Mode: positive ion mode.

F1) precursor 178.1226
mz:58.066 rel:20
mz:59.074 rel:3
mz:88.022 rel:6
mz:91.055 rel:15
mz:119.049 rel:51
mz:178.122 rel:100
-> The ion is C11H16NO+. Class: Benzene and substituted derivatives. Retention time: 0.6 min.
Structure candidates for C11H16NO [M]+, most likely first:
(3-formylphenyl)methyl-trimethylazanium, C[N+](C)(C)Cc1cccc(C=O)c1 (18%)
(2-formylphenyl)methyl-trimethylazanium, C[N+](C)(C)Cc1ccccc1C=O (18%)
trimethyl(phenacyl)azanium, C[N+](C)(C)CC(=O)c1ccccc1 (16%)
(4-formylphenyl)methyl-trimethylazanium, C[N+](C)(C)Cc1ccc(C=O)cc1 (4%)
not listed (44%)
Annotated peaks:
178.122 = precursor
119.049 = C8H7O+ (C3H9N lost)
91.055 = C7H7+ (C4H9NO lost)
58.066 = C3H8N+

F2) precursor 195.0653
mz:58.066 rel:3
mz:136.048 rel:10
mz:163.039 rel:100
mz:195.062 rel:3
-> C10H11O4+; most likely C10H10O4 as [M+H]+. No structure assigned. Retention time: 7.4 min.
Structure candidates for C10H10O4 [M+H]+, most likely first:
Methyl 2,5-dihydroxycinnamate, COC(=O)C=Cc1cc(O)ccc1O (30%)
Methyl caffeate, COC(=O)C=Cc1ccc(O)c(O)c1 (10%)
Dimethyl phthalate, COC(=O)c1ccccc1C(=O)OC (7%)
not listed (53%)
Annotated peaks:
163.039 = C9H7O3+ (CH4O lost)

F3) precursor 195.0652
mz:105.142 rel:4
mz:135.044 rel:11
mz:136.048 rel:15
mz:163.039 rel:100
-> C10H11O4+; most likely C10H10O4 as [M+H]+. No structure assigned. Retention time: 7.7 min.
Structure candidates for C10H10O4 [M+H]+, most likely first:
Methyl 2,5-dihydroxycinnamate, COC(=O)C=Cc1cc(O)ccc1O (30%)
Methyl caffeate, COC(=O)C=Cc1ccc(O)c(O)c1 (10%)
Dimethyl phthalate, COC(=O)c1ccccc1C(=O)OC (7%)
not listed (53%)
Annotated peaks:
163.039 = C9H7O3+ (CH4O lost)
135.044 = C8H7O2+ (C2H4O2 lost)

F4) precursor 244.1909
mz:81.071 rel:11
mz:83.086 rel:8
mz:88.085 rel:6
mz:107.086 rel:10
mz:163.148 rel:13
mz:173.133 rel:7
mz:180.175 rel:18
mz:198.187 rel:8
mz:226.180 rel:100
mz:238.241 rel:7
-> C13H26NO3+; most likely C13H25NO3 as [M+H]+. No structure assigned. Class: Fatty Acyls. Retention time: 7.9 min.
Structure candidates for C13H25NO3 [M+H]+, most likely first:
13-amino-13-oxotridecanoic acid, NC(=O)CCCCCCCCCCCC(=O)O (in silico) (21%)
not listed (79%)
Annotated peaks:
226.180 = C13H24NO2+ (H2O lost)
180.175 = C12H22N+ (CH2O2 + H2O lost)
173.133 = C13H17+ (H9NO3 lost)
163.148 = C12H19+ (CH7NO3 lost)
107.086 = C8H11+
83.086 = C6H11+
81.071 = C6H9+

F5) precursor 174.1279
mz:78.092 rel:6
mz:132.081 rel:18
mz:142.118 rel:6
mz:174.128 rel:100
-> C12H16N+; most likely C12H15N as [M+H]+. No structure assigned. Retention time: 8.9 min.
Annotated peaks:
174.128 = precursor
132.081 = C9H10N+ (C3H6 lost)

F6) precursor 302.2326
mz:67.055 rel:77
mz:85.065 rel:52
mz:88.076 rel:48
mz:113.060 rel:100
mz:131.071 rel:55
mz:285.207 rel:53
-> The ion is C16H32NO4+. Retention time: 9.8 min.
Annotated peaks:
285.207 = C16H29O4+ (NH3 lost)
131.071 = C6H11O3+
113.060 = C6H9O2+
85.065 = C5H9O+
67.055 = C5H7+

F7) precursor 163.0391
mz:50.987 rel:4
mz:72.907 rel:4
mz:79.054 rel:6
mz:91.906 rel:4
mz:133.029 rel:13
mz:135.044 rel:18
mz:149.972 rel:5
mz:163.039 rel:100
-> C9H7O3+; most likely C9H6O3 as [M+H]+. No structure assigned. Retention time: 11.8 min.
Structure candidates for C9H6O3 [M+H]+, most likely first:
4-Methylphthalic anhydride, Cc1ccc2c(c1)C(=O)OC2=O (48%)
2-methyl-1-benzofuran-4,5-dione, Cc1cc2c(o1)C=CC(=O)C2=O (7%)
3-methyl-1-benzofuran-2,6-dione, CC1=C2C=CC(=O)C=C2OC1=O (7%)
not listed (38%)
Annotated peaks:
163.039 = precursor
135.044 = C8H7O2+ (CO lost)
133.029 = C8H5O2+ (CH2O lost)
79.054 = C6H7+ (C3O3 lost)

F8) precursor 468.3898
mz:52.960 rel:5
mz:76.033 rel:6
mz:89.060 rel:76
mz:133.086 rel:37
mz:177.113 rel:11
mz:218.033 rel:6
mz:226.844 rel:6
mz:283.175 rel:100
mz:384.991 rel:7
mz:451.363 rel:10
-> C24H54NO7+; most likely C24H50O7 as [M+NH4]+. No structure assigned. Class: Organooxygen compounds. Retention time: 11.8 min.
Structure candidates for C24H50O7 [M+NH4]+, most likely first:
Hexaethylene glycol monododecyl ether, CCCCCCCCCCCCOCCOCCOCCOCCOCCOCCO (45%)
CCCCCCCCCCC(C)OCCOCCOCCOCCOCCOCCO (in silico) (4%)
CCCCCCCC(CCCC)OCCOCCOCCOCCOCCOCCO (3%)
not listed (48%)
Annotated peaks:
451.363 = C24H51O7+ (NH3 lost)
283.175 = C12H27O7+

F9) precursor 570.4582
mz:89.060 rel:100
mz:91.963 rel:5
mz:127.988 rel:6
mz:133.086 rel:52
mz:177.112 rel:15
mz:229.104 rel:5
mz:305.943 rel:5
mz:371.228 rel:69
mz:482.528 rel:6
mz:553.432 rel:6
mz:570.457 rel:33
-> C29H64NO9+; most likely C29H60O9 as [M+NH4]+. No structure assigned. Class: Organooxygen compounds. Retention time: 12.2 min.
Structure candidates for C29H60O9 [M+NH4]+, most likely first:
CCCCCCCCCCCC(C)OCCOCCOCCOCCOCCOCCOCCOCCO (26%)
CCCCCCCCCCCCCOCCOCCOCCOCCOCCOCCOCCOCCO (14%)
CCCCCCCCCCC(CC)OCCOCCOCCOCCOCCOCCOCCOCCO (in silico) (4%)
CCCCCCC(CCCCCC)OCCOCCOCCOCCOCCOCCOCCOCCO (in silico) (3%)
not listed (53%)
Annotated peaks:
570.457 = precursor
553.432 = C29H61O9+ (NH3 lost)
371.228 = C16H35O9+
177.112 = C8H17O4+
133.086 = C6H13O3+
89.060 = C4H9O2+

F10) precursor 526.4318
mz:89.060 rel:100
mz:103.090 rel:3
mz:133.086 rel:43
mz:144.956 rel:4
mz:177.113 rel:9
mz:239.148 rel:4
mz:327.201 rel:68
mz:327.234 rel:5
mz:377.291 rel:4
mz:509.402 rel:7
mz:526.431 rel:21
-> C27H60NO8+; most likely C27H56O8 as [M+NH4]+. No structure assigned. Class: Organooxygen compounds. Retention time: 12.2 min.
Structure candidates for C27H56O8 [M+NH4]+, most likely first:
CCCCCCCCCCCCCOCCOCCOCCOCCOCCOCCOCCO (19%)
CCCCCCCCCCCC(C)OCCOCCOCCOCCOCCOCCOCCO (in silico) (10%)
not listed (71%)
Annotated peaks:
526.431 = precursor
327.201 = C14H31O8+

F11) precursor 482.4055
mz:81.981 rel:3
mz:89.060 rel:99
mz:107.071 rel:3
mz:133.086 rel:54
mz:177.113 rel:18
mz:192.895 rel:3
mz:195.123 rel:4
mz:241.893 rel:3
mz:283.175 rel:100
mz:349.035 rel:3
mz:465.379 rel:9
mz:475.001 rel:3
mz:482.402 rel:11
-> C25H56NO7+; most likely C25H52O7 as [M+NH4]+. No structure assigned. Class: Organooxygen compounds. Retention time: 12.2 min.
Structure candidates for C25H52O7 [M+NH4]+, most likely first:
CCCCCCCCCCCCCOCCOCCOCCOCCOCCOCCO (28%)
CCCCCCCCCCCC(C)OCCOCCOCCOCCOCCOCCO (in silico) (6%)
not listed (66%)
Annotated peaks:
482.402 = precursor
465.379 = C25H53O7+ (NH3 lost)
283.175 = C12H27O7+

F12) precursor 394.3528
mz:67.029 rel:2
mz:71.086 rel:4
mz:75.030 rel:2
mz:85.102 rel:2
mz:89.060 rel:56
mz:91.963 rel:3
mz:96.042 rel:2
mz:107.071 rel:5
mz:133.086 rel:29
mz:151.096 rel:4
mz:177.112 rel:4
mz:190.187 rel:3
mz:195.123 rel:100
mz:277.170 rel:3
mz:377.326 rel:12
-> C21H48NO5+; most likely C21H44O5 as [M+NH4]+. No structure assigned. Class: Organooxygen compounds. Retention time: 12.2 min.
Structure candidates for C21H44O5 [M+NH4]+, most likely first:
2-[2-[2-(2-tridecoxyethoxy)ethoxy]ethoxy]ethanol, CCCCCCCCCCCCCOCCOCCOCCOCCO (13%)
2-[2-[2-(2-tridecan-7-yloxyethoxy)ethoxy]ethoxy]ethanol, CCCCCCC(CCCCCC)OCCOCCOCCOCCO (6%)
CCCCCCCCCCCC(C)OCCOCCOCCOCCO (in silico) (4%)
not listed (77%)
Annotated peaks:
377.326 = C21H45O5+ (NH3 lost)
195.123 = C8H19O5+
107.071 = C4H11O3+

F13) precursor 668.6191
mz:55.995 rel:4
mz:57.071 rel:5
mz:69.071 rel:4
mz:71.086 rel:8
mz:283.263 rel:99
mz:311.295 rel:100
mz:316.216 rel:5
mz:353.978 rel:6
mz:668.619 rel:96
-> Tentative composition C41H82NO5+. Retention time: 12.5 min.
Annotated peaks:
668.619 = precursor
311.295 = C20H39O2+
283.263 = C18H35O2+
71.086 = C5H11+
69.071 = C5H9+

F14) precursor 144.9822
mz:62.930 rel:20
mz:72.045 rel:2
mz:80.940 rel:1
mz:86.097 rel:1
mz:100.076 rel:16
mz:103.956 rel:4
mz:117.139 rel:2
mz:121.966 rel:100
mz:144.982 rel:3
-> Unassigned. Retention time: 14.5 min.

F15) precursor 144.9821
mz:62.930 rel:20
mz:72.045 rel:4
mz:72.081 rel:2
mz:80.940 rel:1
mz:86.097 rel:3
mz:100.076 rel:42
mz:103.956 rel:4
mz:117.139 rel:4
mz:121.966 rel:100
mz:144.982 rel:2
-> Unknown. Retention time: 14.6 min.

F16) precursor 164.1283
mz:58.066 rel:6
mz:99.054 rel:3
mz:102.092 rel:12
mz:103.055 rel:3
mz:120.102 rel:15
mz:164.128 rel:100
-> The ion is C7H18NO3+. Retention time: 14.7 min.
Structure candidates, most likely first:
tris(2-hydroxyethyl)-methylazanium, C[N+](CCO)(CCO)CCO as [M]+ (28%)
1-[2-[2-(methylamino)ethoxy]ethoxy]ethanol, CNCCOCCOC(C)O as [M+H]+ (7%)
not listed (65%)
Annotated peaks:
164.128 = precursor
120.102 = C5H14NO2+ (C2H4O lost)
102.092 = C5H12NO+ (C2H6O2 lost)
58.066 = C3H8N+

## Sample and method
Mass spectrometer: orbitrap Q-Exactive focus
Run type: blank
Project: 2107 absorption Pueraria montana lobata
